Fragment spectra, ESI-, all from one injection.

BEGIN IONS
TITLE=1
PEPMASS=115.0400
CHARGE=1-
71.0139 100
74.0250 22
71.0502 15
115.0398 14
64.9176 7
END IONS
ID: Peaks explained: 71.0502 C4H7O-, 71.0139 C3H3O2-. Composition C5H7O3-; not identified further. Confidence 0.99. Retention time: 567 s. Collision energy 40.

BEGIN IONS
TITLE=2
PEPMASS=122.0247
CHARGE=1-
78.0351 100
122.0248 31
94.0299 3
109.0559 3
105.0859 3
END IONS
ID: Likely formula C6H5NO2 ([M-H]-, ion C6H4NO2-). Confidence 0.98. Retention time: 560 s. Collision energy 40.
Chance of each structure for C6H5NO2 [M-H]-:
  30% nicotinic acid, O=C(O)c1cccnc1
  10% Isonicotinic acid, O=C(O)c1ccncc1
  60% not listed

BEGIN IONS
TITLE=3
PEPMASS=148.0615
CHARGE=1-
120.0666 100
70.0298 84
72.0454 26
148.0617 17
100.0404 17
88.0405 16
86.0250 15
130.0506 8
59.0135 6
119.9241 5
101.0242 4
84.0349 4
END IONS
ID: Fragment formulas: 120.0666 C4H10NO3-, 100.0404 C4H6NO2-, 72.0454 C3H6NO-, 70.0298 C3H4NO-. Composition C5H10NO4-; not identified further. Confidence 1.00. Retention time: 538 s. Collision energy 40.

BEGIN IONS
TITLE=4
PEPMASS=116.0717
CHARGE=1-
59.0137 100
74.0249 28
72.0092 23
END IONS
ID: Main product ions: 74.0249 C2H4NO2-, 72.0092 C2H2NO2-, 59.0137 C2H3O2-. Composition C5H10NO2-; not identified further. Class: Carboxylic acids and derivatives. Confidence 1.00. Retention time: 591 s. Collision energy 40.

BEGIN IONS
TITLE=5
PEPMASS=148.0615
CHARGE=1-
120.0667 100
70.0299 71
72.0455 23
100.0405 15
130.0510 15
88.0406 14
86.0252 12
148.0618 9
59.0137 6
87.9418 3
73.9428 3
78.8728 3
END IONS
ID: Peaks explained: 130.0510 C5H8NO3-, 120.0667 C4H10NO3-, 100.0405 C4H6NO2-, 88.0406 C3H6NO2-, 72.0455 C3H6NO-, 70.0299 C3H4NO-. Composition C5H10NO4-; not identified further. Confidence 1.00. Retention time: 562 s. Collision energy 40.

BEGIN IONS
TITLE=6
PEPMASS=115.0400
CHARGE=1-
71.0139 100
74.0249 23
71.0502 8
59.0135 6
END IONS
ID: Assigned ions: 71.0502 C4H7O-, 71.0139 C3H3O2-. Composition C5H7O3-; not identified further. Confidence 1.00. Retention time: 555 s. Collision energy 40.

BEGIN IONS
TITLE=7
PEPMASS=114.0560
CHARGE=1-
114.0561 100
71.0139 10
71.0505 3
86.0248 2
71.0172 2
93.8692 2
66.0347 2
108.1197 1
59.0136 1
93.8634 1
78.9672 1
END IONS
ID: Fragment formulas: 86.0248 C3H4NO2-, 71.0505 C4H7O-, 71.0139 C3H3O2-. Likely formula C5H9NO2 ([M-H]-, ion C5H8NO2-). Confidence 0.92. Retention time: 603 s. Collision energy 40.
Chance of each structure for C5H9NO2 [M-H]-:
  10% 3-aminocyclobutane-1-carboxylic acid, NC1CC(C(=O)O)C1
  5% 4-methylazetidine-2-carboxylic acid, CC1CC(C(=O)O)N1
  85% not listed

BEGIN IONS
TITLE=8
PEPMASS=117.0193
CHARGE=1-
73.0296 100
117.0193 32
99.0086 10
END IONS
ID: Peaks explained: 99.0086 C4H3O3-, 73.0296 C3H5O2-. Likely formula C4H6O4 ([M-H]-, ion C4H5O4-). Confidence 0.95. Retention time: 540 s. Collision energy 40.
Chance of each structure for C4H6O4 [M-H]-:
  48% Succinic acid, O=C(O)CCC(=O)O
  6% Methylmalonic acid, CC(C(=O)O)C(=O)O
  5% CC(O)C(=O)C(=O)O
  41% not listed

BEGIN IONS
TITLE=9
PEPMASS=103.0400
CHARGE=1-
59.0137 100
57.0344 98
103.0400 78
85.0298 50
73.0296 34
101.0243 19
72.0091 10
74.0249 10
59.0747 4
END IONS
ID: Fragment formulas: 59.0137 C2H3O2-, 57.0344 C3H5O-. Composition C4H7O3-; not identified further. Confidence 1.00. Retention time: 560 s. Collision energy 40.

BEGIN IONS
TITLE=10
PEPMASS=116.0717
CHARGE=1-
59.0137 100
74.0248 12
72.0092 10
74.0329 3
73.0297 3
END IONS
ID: Assigned ions: 74.0248 C2H4NO2-, 72.0092 C2H2NO2-, 59.0137 C2H3O2-. Composition C5H10NO2-; not identified further. Class: Carboxylic acids and derivatives. Confidence 1.00. Retention time: 562 s. Collision energy 40.

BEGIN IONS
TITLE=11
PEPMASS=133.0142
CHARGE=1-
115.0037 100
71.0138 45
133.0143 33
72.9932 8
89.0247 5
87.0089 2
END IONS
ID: Fragment formulas: 115.0037 C4H3O4-, 72.9932 C2HO3-, 71.0138 C3H3O2-. Composition C4H5O5-; not identified further. Class: Hydroxy acids and derivatives. Confidence 1.00. Retention time: 582 s. Collision energy 40.

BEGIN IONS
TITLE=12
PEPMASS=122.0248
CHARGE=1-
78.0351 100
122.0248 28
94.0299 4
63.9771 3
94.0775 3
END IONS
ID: Likely formula C6H5NO2 ([M-H]-, ion C6H4NO2-). Confidence 0.98. Retention time: 584 s. Collision energy 40.
Chance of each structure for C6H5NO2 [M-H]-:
  30% nicotinic acid, O=C(O)c1cccnc1
  7% Isonicotinic acid, O=C(O)c1ccncc1
  63% not listed

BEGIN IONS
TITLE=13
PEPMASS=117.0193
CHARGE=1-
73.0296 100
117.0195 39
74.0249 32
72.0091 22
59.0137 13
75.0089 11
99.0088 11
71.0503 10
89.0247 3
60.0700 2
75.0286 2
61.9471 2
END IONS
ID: Composition C4H5O4-; not identified further. Confidence 1.00. Retention time: 599 s. Collision energy 40.

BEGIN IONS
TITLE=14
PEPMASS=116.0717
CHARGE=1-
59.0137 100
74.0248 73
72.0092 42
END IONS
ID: Main product ions: 74.0248 C2H4NO2-, 72.0092 C2H2NO2-, 59.0137 C2H3O2-. Composition C5H10NO2-; not identified further. Class: Carboxylic acids and derivatives. Confidence 1.00. Retention time: 602 s. Collision energy 40.

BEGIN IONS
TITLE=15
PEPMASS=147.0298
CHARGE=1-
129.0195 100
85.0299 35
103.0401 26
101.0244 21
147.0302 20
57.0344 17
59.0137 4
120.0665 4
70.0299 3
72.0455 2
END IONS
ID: Neutral losses: H2O (water) to 129.0195, CO2 (carbon dioxide) to 103.0401. 2-Hydroxyglutaric acid, C5H8O5, [M-H]-, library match (level 2). SMILES O=C(O)CCC(O)C(=O)O Could also be 3-Hydroxyglutaric acid (O=C(O)CC(O)CC(=O)O). Belongs to Hydroxy acids and derivatives. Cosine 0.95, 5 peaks. Retention time: 565 s. Collision energy 40.

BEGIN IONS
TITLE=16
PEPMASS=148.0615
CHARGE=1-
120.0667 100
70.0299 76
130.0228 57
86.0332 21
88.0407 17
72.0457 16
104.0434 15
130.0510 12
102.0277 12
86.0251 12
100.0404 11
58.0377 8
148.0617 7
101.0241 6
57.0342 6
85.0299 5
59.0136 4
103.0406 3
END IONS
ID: Peaks explained: 120.0667 C4H10NO3-, 70.0299 C3H4NO-. Composition C5H10NO4-; not identified further. Confidence 0.98. Retention time: 586 s. Collision energy 40.

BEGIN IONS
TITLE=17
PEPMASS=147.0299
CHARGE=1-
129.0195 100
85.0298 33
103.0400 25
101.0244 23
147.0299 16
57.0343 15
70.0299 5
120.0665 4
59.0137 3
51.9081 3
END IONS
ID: Assigned ions: 129.0195 C5H5O4-, 103.0400 C4H7O3-, 101.0244 C4H5O3-, 85.0298 C4H5O2-. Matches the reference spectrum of 2-Hydroxyglutaric acid. Formula C5H8O5, ion [M-H]-, structure O=C(O)CCC(O)C(=O)O. Ambiguous: 3-Hydroxyglutaric acid (O=C(O)CC(O)CC(=O)O) fits too. Compound class: Organic acids and derivatives > Hydroxy acids and derivatives. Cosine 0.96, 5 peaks. Retention time: 589 s. Collision energy 40.

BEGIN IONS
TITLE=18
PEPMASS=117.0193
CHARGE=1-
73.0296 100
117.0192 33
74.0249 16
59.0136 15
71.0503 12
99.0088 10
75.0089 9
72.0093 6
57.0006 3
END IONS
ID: Peaks explained: 99.0088 C4H3O3-, 75.0089 C2H3O3-, 73.0296 C3H5O2-, 59.0136 C2H3O2-. Composition C4H5O4-; not identified further. Confidence 1.00. Retention time: 587 s. Collision energy 40.

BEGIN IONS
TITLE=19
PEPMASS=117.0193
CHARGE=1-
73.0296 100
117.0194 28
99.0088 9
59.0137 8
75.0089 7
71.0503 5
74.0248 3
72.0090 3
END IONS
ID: Peaks explained: 99.0088 C4H3O3-, 73.0296 C3H5O2-. Composition C4H5O4-; not identified further. Confidence 1.00. Retention time: 564 s. Collision energy 40.

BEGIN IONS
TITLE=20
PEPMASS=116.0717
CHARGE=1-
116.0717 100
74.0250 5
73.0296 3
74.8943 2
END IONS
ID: Assigned ions: 74.0250 C2H4NO2-, 73.0296 C3H5O2-. Composition C5H10NO2-; not identified further. Confidence 0.99. Retention time: 594 s. Collision energy 40.

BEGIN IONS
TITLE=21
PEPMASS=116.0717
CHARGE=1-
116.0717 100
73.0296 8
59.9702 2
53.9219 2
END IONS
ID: Composition C5H10NO2-; not identified further. Confidence 1.00. Retention time: 546 s. Collision energy 40.

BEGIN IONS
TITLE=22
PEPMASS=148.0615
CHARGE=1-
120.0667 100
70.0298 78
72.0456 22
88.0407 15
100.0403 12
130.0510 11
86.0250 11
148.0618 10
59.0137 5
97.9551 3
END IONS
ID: Fragment formulas: 120.0667 C4H10NO3-, 72.0456 C3H6NO-, 70.0298 C3H4NO-. Composition C5H10NO4-; not identified further. Confidence 1.00. Retention time: 550 s. Collision energy 40.

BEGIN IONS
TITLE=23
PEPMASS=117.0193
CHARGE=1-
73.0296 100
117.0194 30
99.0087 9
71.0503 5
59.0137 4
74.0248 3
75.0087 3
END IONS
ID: Peaks explained: 99.0087 C4H3O3-, 73.0296 C3H5O2-, 59.0137 C2H3O2-. Composition C4H5O4-; not identified further. Confidence 1.00. Retention time: 552 s. Collision energy 40.

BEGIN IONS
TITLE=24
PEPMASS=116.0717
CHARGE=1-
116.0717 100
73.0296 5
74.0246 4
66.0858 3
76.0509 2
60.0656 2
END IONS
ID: Composition C5H10NO2-; not identified further. Confidence 0.92. Retention time: 582 s. Collision energy 40.

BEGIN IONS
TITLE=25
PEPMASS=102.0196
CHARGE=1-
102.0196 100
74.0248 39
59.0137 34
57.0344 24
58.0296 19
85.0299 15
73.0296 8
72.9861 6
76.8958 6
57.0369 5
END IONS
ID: Main product ions: 74.0248 C2H4NO2-, 59.0137 C2H3O2-, 58.0296 C2H4NO-. Likely formula C3H5NO3 ([M-H]-, ion C3H4NO3-). Class: Carboxylic acids and derivatives. Confidence 0.98. Retention time: 555 s. Collision energy 40.
Chance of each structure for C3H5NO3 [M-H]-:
  11% N-formylglycine, O=CNCC(=O)O
  89% not listed

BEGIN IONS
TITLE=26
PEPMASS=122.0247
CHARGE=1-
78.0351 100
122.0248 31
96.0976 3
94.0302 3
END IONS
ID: Likely formula C6H5NO2 ([M-H]-, ion C6H4NO2-). Confidence 0.98. Retention time: 548 s. Collision energy 40.
Chance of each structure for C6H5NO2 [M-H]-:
  36% nicotinic acid, O=C(O)c1cccnc1
  4% Isonicotinic acid, O=C(O)c1ccncc1
  60% not listed

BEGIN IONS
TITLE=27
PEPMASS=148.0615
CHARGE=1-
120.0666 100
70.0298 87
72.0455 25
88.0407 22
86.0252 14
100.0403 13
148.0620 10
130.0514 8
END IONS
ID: Peaks explained: 120.0666 C4H10NO3-, 72.0455 C3H6NO-, 70.0298 C3H4NO-. Composition C5H10NO4-; not identified further. Confidence 1.00. Retention time: 597 s. Collision energy 40.

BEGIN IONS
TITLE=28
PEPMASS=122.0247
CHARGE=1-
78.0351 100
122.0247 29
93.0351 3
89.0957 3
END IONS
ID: Likely formula C6H5NO2 ([M-H]-, ion C6H4NO2-). Confidence 0.95. Retention time: 572 s. Collision energy 40.
Chance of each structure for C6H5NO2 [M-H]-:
  41% nicotinic acid, O=C(O)c1cccnc1
  7% Isonicotinic acid, O=C(O)c1ccncc1
  52% not listed

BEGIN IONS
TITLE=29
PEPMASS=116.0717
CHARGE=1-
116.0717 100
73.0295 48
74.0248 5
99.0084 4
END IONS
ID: Fragments: 74.0248 C2H4NO2-, 73.0295 C3H5O2-. Composition C5H10NO2-; not identified further. Class: Carboxylic acids and derivatives. Confidence 1.00. Retention time: 535 s. Collision energy 40.

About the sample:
Organism or sample type: Mus musculus
MS platform: Thermo Q Exactive Orbitrap
Material: T cells
Extract: 80% methanol
Sample: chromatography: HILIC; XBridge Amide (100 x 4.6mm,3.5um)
